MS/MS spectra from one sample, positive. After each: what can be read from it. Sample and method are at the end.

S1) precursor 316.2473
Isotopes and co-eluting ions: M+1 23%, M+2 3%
85.028  100 = C4H5O2+, 114.067  46, 316.248  38 = precursor, 314.233  15, 314.342  10, 86.032  5, 257.174  4 = C14H25O4+ (C3H9N lost), 256.264  4, 144.103  3
Result: [M+H]+ of CAR 10:0, C17H33NO4 (rule-based lipid annotation). Branching and the place of the chain on the backbone are not determined. tR 571 s. Energy setting: 20.

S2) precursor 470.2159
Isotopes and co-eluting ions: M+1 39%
470.218  100 = precursor, 276.174  94 = C20H22N+ (C6H10O7 lost), 294.185  54 = C20H24NO+ (C6H8O6 lost), 277.177  23, 295.188  13, 231.116  9 = C18H15+, 120.081  3
Result: C26H32NO7+; most likely C26H31NO7 as [M+H]+. No structure assigned. tR 570 s. Energy setting: 20.
Chance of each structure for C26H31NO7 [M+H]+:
- CN(C)CCC=C1c2ccccc2CC(OC2OC(C(=O)O)C(O)C(O)C2O)c2ccccc21 (in silico): 0.18
- C[N+](C)(CCC=C1c2ccccc2CC(O)c2ccccc21)C1OC(C(=O)[O-])C(O)C(O)C1O: 0.09
- none of these: 0.73

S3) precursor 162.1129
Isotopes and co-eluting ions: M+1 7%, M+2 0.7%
162.113  100 = precursor, 103.039  48 = C4H7O3+ (C3H9N lost), 102.092  20 = C5H12NO+ (C2H4O2 lost), 85.028  18 = C4H5O2+ (C3H11NO lost), 160.134  8, 101.060  5 = C5H9O2+ (C2H7NO lost), 104.043  2, 123.045  2, 83.049  1
Result: Ion formula C7H16NO3+; adduct and structure open. tR 573 s. Energy setting: 20.

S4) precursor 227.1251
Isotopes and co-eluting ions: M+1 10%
114.067  100 = C4H8N3O+ (C4H7N3O lost), 115.070  4
Result: Ion formula C8H15N6O2+; adduct and structure open. tR 575 s. Energy setting: 20.

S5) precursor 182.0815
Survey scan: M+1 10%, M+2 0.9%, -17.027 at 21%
136.077  100 = C8H10NO+ (CH2O2 lost), 123.045  60 = C7H7O2+ (C2H5NO lost), 165.056  42 = C9H9O3+ (NH3 lost), 119.050  35 = C8H7O+ (CH5NO2 lost), 91.054  31 = C7H7+ (C2H5NO3 lost), 147.045  22 = C9H7O2+ (H2O + NH3 lost), 137.080  14, 95.049  12 = C6H7O+ (C3H5NO2 lost), 124.048  5, 166.059  5, 182.082  4 = precursor, 120.053  3
Result: Level 2: Tyrosine | C9H11NO3 | [M+H]+ | NC(Cc1ccc(O)cc1)C(=O)O. Belongs to Organic acids and derivatives > Carboxylic acids and derivatives. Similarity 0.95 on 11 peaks. tR 570 s. Energy setting: 20.

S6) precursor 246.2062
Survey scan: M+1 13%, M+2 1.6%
246.206  100 = precursor, 88.076  21 = C4H10NO+ (C9H18O2 lost), 228.195  17 = C13H26NO2+ (H2O lost), 70.065  14 = C4H8N+ (C9H20O3 lost), 106.086  11 = C4H12NO2+ (C9H16O lost), 81.070  10 = C6H9+ (C7H19NO3 lost), 102.091  6 = C5H12NO+ (C8H16O2 lost), 124.088  5, 67.054  4 = C5H7+ (C8H21NO3 lost), 229.198  2, 85.028  2 = C4H5O2+ (C9H23NO lost), 184.170  2 = C11H22NO+ (C2H6O2 lost), 69.070  1 = C5H9+ (C8H19NO3 lost), 202.179  1 = C11H24NO2+ (C2H4O lost), 79.054  1 = C6H7+ (C7H21NO3 lost), 95.086  1 = C7H11+ (C6H17NO3 lost), 89.079  1, 132.076  1
Result: Ion formula C13H28NO3+; adduct and structure open. tR 573 s. Energy setting: 20.

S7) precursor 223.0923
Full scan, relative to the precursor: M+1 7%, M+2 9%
97.029  100 = C5H5O2+ (C2H10N2O4 lost), 144.066  89 = C6H10NO3+ (CH5NO3 lost), 85.028  77 = C4H5O2+ (C3H10N2O4 lost), 103.051  35 = C3H7N2O2+ (C4H8O4 lost), 162.078  33 = C6H12NO4+ (CH3NO2 lost), 127.041  32 = C6H7O3+ (CH8N2O3 lost)
Result: C7H15N2O6+; most likely C7H14N2O6 as [M+H]+. No structure assigned. Likely class: Organooxygen compounds. tR 561 s. Energy setting: 20.
Chance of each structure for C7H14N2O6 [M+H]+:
- NC(=O)NC1OC(CO)C(O)C(O)C1O: 0.39
- none of these: 0.61

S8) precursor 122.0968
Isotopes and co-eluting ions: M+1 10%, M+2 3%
122.097  100 = precursor, 79.054  8 = C6H7+ (C2H5N lost), 106.065  6 = C7H8N+ (CH4 lost), 107.073  5, 81.069  4 = C6H9+ (C2H3N lost), 105.046  2, 95.049  2, 65.038  1 = C5H5+ (C3H7N lost), 120.081  1, 77.038  1 = C6H5+ (C2H7N lost), 66.047  1, 80.050  1 = C5H6N+ (C3H6 lost)
Result: Ion formula C8H12N+; adduct and structure open. tR 574 s. Energy setting: 20.

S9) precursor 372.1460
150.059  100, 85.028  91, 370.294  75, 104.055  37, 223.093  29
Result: Not annotated. tR 564 s. Energy setting: 20.

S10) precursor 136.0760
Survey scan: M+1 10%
91.055  100 = C7H7+ (CH3NO lost), 136.077  20 = precursor, 119.050  18 = C8H7O+ (NH3 lost), 107.050  16 = C7H7O+ (CH3N lost), 92.057  8, 65.039  8 = C5H5+ (C3H5NO lost), 118.065  4
Result: Ion formula C8H10NO+; adduct and structure open. May be an in-source fragment. tR 571 s. Energy setting: 20.

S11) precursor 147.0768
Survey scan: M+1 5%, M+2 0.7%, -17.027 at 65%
84.044  100 = C4H6NO+ (CH5NO2 lost), 130.051  61 = C5H8NO3+ (NH3 lost), 101.071  11 = C4H9N2O+ (CH2O2 lost), 102.055  10 = C4H8NO2+ (CH3NO lost), 85.048  8, 131.054  7, 147.077  6 = precursor
Result: Ion formula C5H11N2O3+; adduct and structure open. tR 615 s. Energy setting: 20.

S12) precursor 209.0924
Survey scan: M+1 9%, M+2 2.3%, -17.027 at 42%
94.065  100 = C6H8N+ (C4H5NO3 lost), 146.061  74 = C9H8NO+ (CH5NO2 lost), 136.076  60 = C8H10NO+ (C2H3NO2 lost), 120.045  59 = C7H6NO+ (C3H7NO2 lost), 118.065  51 = C8H8N+ (C2H5NO3 lost), 74.024  47 = C2H4NO2+ (C8H9NO lost), 192.066  40 = C10H10NO3+ (NH3 lost), 174.055  26 = C10H8NO2+ (H2O + NH3 lost), 72.081  24, 123.012  23, 150.056  21 = C8H8NO2+ (C2H5NO lost), 90.092  21, 99.007  15 = C4H3O3+ (C6H10N2 lost), 168.069  15, 132.045  14 = C8H6NO+ (C2H7NO2 lost), 95.069  8, 104.051  8 = C7H6N+ (C3H7NO3 lost), 163.087  8
Result: [M+H]+, C10H12N2O3, Nc1ccccc1C(=O)CC(N)C(=O)O, Kynurenine [level 2] Isomers are not excluded. Class: Organooxygen compounds. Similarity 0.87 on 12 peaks. tR 562 s. Energy setting: 20.

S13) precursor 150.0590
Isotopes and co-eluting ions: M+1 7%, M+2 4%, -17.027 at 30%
74.024  100 = C2H4NO2+ (C3H8S lost), 104.053  84 = C4H10NS+ (CH2O2 lost), 133.032  48 = C5H9O2S+ (NH3 lost), 102.055  39 = C4H8NO2+ (CH4S lost), 87.027  11 = C4H7S+ (CH5NO2 lost), 74.059  9 = C3H8NO+ (C2H4OS lost), 150.061  7, 75.027  5, 84.045  4 = C4H6NO+ (CH6OS lost), 105.058  4, 85.029  3, 106.049  3, 134.036  3
Result: Ion formula C5H12NO2S+; adduct and structure open. Likely class: Carboxylic acids and derivatives. tR 553 s. Energy setting: 20.

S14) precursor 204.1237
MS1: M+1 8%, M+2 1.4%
85.028  100 = C4H5O2+ (C5H13NO2 lost), 146.060  21, 188.071  18, 204.123  18 = precursor, 118.066  14 = C8H8N+ (CH10O4 lost), 145.050  9 = C6H9O4+ (C3H9N lost), 144.081  7, 132.082  5 = C9H10N+ (H8O4 lost), 86.032  4, 144.102  4, 143.073  4, 159.093  4, 202.181  3
Result: Ion formula C9H18NO4+; adduct and structure open. tR 574 s. Energy setting: 20.

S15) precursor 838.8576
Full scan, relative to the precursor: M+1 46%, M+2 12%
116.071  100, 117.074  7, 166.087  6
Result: No annotation. tR 539 s. Energy setting: 20.

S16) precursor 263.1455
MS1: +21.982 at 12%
132.077  100 = C4H10N3O2+ (C4H9N3O2 lost), 90.055  16 = C3H8NO2+ (C5H11N5O2 lost), 133.080  5
Result: Ion formula C8H19N6O4+; adduct and structure open. Likely class: Carboxylic acids and derivatives. tR 580 s. Energy setting: 20.

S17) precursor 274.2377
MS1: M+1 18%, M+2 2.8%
274.237  100 = precursor, 88.075  26 = C4H10NO+ (C11H22O2 lost), 162.114  19 = C7H16NO3+ (C8H16 lost), 106.086  18 = C4H12NO2+ (C11H20O lost), 256.227  16 = C15H30NO2+ (H2O lost), 70.065  13 = C4H8N+, 81.070  6 = C6H9+ (C9H23NO3 lost), 102.091  5 = C5H12NO+ (C10H20O2 lost), 272.221  4, 257.229  4, 95.085  4 = C7H11+ (C8H21NO3 lost), 69.069  4 = C5H9+, 67.054  3 = C5H7+, 85.028  3 = C4H5O2+ (C11H27NO lost)
Result: Ion formula C15H32NO3+; adduct and structure open. tR 575 s. Energy setting: 20.

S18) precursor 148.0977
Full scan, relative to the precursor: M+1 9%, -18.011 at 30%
74.024  100 = C2H4NO2+ (C4H10O lost), 104.053  19, 133.033  8, 102.055  4 = C4H8NO2+ (C2H6O lost)
Result: Ion formula C6H14NO3+; adduct and structure open. tR 550 s. Energy setting: 20.

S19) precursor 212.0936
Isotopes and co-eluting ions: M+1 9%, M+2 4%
212.095  100 = precursor, 123.012  22 = C3H7O3S+ (C4H11NO lost), 72.081  22 = C4H10N+ (C3H8O4S lost), 90.091  17 = C4H12NO+ (C3H6O3S lost), 168.069  10 = C5H14NO3S+ (C2H4O lost), 88.076  6 = C4H10NO+ (C3H8O3S lost)
Result: Ion formula C7H18NO4S+; adduct and structure open. Likely class: Organic sulfonic acids and derivatives. tR 556 s. Energy setting: 20.
Chance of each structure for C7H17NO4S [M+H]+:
- C[N+](C)(CCO)CCCS(=O)(=O)[O-]: 0.30
- none of these: 0.70

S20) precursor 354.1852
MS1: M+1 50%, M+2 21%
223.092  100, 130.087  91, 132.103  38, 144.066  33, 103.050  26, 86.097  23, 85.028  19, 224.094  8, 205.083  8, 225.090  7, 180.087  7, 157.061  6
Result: No confident match or formula. tR 560 s. Energy setting: 20.

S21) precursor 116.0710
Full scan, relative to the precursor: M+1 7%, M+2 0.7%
70.065  100 = C4H8N+ (CH2O2 lost), 116.071  13 = precursor, 71.069  5
Result: Ion formula C5H10NO2+; adduct and structure open. Likely class: Carboxylic acids and derivatives. May be an in-source fragment. tR 544 s. Energy setting: 20.

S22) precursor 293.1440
147.077  100 = C5H11N2O3+ (C5H10N2O3 lost), 130.051  68 = C5H8NO3+ (C5H13N3O3 lost), 84.045  18 = C4H6NO+, 101.071  6 = C4H9N2O+ (C6H12N2O5 lost), 148.080  5, 131.054  4, 276.143  3
Result: Ion formula C10H21N4O6+; adduct and structure open. Likely class: Carboxylic acids and derivatives. tR 614 s. Energy setting: 20.

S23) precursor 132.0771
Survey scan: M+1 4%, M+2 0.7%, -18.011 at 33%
90.055  100 = C3H8NO2+ (CH2N2 lost), 132.077  58 = precursor, 87.055  8 = C3H7N2O+ (CH3NO lost), 86.096  8, 86.060  6, 114.066  4 = C4H8N3O+ (H2O lost), 91.059  3, 115.051  3 = C4H7N2O2+ (NH3 lost)
Result: [M+H]+ of Creatine (C4H9N3O2); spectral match. CN(CC(=O)O)C(=N)N. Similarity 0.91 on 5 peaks. tR 576 s. Energy setting: 20.

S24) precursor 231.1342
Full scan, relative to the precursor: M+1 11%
116.071  100 = C5H10NO2+ (C5H9NO2 lost), 70.065  27 = C4H8N+ (C6H11NO4 lost), 117.074  5
Result: Ion formula C10H19N2O4+; adduct and structure open. Likely class: Carboxylic acids and derivatives. tR 545 s. Energy setting: 20.

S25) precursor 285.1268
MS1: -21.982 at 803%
154.059  100, 85.028  83 = C4H5O2+, 136.048  59
Result: Ion formula C8H18N6NaO4+; adduct and structure open. This ion alone may not settle the call. tR 581 s. Energy setting: 20.

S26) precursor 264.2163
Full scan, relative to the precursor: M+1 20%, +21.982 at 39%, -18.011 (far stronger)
246.206  100 = C13H28NO3+ (H2O lost), 264.216  75 = precursor, 228.195  30 = C13H26NO2+ (2 H2O lost), 88.076  28 = C4H10NO+ (C9H20O3 lost), 70.065  15 = C4H8N+ (C9H22O4 lost), 106.086  14 = C4H12NO2+ (C9H18O2 lost), 247.208  14, 132.077  14, 81.070  11 = C6H9+ (C7H21NO4 lost), 102.091  8 = C5H12NO+ (C8H18O3 lost), 67.055  4 = C5H7+ (C8H23NO4 lost), 229.199  4
Result: Best ion formula, uncertain: C13H30NO4+. tR 575 s. Energy setting: 20.

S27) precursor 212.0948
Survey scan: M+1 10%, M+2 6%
212.095  100 = precursor, 72.081  23 = C4H10N+ (C3H8O4S lost), 90.091  22 = C4H12NO+ (C3H6O3S lost), 123.011  21 = C3H7O3S+ (C4H11NO lost), 168.070  9 = C5H14NO3S+ (C2H4O lost), 88.075  4 = C4H10NO+ (C3H8O3S lost)
Result: Ion formula C7H18NO4S+; adduct and structure open. Likely class: Organic sulfonic acids and derivatives. tR 535 s. Energy setting: 20.
Chance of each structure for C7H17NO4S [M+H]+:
- C[N+](C)(CCO)CCCS(=O)(=O)[O-]: 0.30
- none of these: 0.70

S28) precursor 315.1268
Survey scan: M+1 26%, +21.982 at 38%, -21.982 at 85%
169.059  100, 151.049  27 = C5H8N2NaO2+ (C5H12N2O4 lost), 152.032  18, 168.076  10
Result: Ion formula C10H20N4NaO6+; adduct and structure open. Likely class: Carboxylic acids and derivatives. tR 607 s. Energy setting: 20.

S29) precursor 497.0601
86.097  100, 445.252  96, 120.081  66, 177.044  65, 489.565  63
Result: Not annotated. tR 617 s. Energy setting: 20.

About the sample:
Species: Homo sapiens
Acquired on: Bruker Impact II QqTOF
Clinical group: compensated NAFLD-related cirrhosis
Method: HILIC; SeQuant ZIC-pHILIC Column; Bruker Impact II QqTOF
Material: serum
Sample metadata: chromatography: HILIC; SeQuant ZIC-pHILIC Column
Title: Cirrhosis-related metabolomics study
Accession: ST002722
